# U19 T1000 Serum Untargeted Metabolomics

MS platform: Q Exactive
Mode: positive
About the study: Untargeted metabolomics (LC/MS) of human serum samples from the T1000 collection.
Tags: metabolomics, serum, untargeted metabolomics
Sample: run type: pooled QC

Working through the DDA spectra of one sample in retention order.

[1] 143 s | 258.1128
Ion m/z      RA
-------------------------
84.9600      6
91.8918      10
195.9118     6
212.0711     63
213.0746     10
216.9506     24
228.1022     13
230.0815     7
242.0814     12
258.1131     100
Likely formula C15H15NO3 ([M+H]+, ion C15H16NO3+).
Assigned peaks: m/z 258.1131 C15H16NO3+ (precursor) | m/z 242.0814 C14H12NO3+ (loss of CH4) | m/z 230.0815 C13H12NO3+ (loss of C2H4) | m/z 228.1022 C14H14NO2+ (loss of CH2O) | m/z 212.0711 C13H10NO2+ (loss of C2H6O)

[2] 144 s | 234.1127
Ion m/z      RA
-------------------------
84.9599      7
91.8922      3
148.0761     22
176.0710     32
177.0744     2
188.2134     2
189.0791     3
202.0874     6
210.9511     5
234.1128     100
Ion formula C13H16NO3+; adduct and structure open.
Assigned peaks: m/z 234.1128 C13H16NO3+ (precursor) | m/z 202.0874 C12H12NO2+ (loss of CH4O) | m/z 189.0791 C11H11NO2+• | m/z 176.0710 C10H10NO2+ (loss of C3H6O) | m/z 148.0761 C9H10NO+ (loss of C4H6O2)

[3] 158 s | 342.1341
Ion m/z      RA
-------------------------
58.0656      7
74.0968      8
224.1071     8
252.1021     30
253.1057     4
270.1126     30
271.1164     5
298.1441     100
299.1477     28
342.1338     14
Precursor ion composition C19H20NO5+; no structure assigned.
Assigned peaks: m/z 342.1338 C19H20NO5+ (precursor) | m/z 298.1441 C18H20NO3+ (loss of CO2) | m/z 270.1126 C16H16NO3+ (loss of C3H4O2) | m/z 252.1021 C16H14NO2+ (loss of C3H6O3) | m/z 224.1071 C15H14NO+ | m/z 74.0968 C4H12N+ | m/z 58.0656 C3H8N+

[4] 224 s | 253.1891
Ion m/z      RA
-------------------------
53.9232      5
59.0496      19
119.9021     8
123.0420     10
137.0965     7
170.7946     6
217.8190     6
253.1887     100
Likely formula C12H26N2O2 ([M+Na]+, ion C12H26N2NaO2+). This ion alone may not settle the call.
Assigned peaks: m/z 253.1887 C12H26N2NaO2+ (precursor) | m/z 137.0965 C9H13O+ | m/z 123.0420 C5H8NaO2+ | m/z 59.0496 C3H7O+

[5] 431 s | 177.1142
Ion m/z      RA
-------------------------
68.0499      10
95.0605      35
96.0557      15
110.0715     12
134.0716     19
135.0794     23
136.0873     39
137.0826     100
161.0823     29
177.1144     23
Ion formula C9H13N4+; adduct and structure open.
Assigned peaks: m/z 177.1144 C9H13N4+ (precursor) | m/z 161.0823 C8H9N4+ (loss of CH4) | m/z 137.0826 C6H9N4+ (loss of C3H4) | m/z 136.0873 C7H10N3+ (loss of C2H3N) | m/z 135.0794 C7H9N3+• | m/z 134.0716 C7H8N3+ (loss of C2H5N) | m/z 110.0715 C5H8N3+ (loss of C4H5N) | m/z 96.0557 C4H6N3+ (loss of C5H7N) | m/z 95.0605 C5H7N2+ (loss of C4H6N2) | m/z 68.0499 C4H6N+
